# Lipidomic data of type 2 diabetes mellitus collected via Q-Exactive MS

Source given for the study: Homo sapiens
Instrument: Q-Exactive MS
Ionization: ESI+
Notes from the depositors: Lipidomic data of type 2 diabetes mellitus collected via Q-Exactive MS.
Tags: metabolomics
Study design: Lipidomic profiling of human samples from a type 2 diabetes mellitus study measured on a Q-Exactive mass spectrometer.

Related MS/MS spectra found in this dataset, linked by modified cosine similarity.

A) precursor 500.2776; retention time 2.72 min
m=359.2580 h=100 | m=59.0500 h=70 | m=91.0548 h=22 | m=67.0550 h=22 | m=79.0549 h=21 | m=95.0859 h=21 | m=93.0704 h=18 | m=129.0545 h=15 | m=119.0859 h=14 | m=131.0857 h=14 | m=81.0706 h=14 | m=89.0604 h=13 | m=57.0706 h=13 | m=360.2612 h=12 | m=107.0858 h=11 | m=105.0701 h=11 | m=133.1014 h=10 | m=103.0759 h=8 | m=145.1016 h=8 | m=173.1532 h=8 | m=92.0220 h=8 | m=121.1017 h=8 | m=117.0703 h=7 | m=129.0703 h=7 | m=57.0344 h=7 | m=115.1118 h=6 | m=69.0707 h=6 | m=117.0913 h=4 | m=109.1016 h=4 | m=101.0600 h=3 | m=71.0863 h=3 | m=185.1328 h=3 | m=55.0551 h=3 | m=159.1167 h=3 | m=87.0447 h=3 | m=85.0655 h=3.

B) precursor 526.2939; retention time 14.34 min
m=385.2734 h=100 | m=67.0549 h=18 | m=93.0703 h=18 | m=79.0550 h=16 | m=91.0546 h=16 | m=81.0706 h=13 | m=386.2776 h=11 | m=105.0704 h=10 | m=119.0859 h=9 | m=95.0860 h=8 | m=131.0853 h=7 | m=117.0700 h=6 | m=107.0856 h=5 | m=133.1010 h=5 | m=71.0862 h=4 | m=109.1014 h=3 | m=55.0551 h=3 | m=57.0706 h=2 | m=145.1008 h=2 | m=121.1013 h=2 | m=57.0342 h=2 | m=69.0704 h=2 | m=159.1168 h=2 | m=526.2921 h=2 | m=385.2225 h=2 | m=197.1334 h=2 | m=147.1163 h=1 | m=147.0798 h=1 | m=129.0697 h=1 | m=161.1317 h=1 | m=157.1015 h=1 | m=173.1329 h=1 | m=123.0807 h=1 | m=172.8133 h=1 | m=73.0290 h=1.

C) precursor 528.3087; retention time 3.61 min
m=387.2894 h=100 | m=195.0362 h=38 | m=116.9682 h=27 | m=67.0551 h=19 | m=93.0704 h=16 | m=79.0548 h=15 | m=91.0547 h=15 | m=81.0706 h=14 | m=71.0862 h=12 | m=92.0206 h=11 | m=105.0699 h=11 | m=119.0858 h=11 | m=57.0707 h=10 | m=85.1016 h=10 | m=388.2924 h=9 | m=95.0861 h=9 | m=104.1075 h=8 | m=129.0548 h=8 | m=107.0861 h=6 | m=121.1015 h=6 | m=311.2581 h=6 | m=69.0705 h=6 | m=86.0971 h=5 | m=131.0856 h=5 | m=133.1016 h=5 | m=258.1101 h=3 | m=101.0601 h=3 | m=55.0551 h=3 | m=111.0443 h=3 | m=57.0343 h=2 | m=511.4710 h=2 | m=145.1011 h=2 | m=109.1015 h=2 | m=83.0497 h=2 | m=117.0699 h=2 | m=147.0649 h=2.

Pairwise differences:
A to B: +26.0164, +C2H2
B to C: +2.0148, +H2

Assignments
B: lysophosphatidylethanolamine; LPE 22:6; C27H44NO7P; [M+H]+. Double-bond position and branching are not determined.
A: Fragments are those of a lysophosphatidylethanolamine. Mass fits LPE 20:5, C25H42NO7P, as [M+H]+.
C: Lipid: LPE 22:5 (C27H46NO7P, [M+H]+).
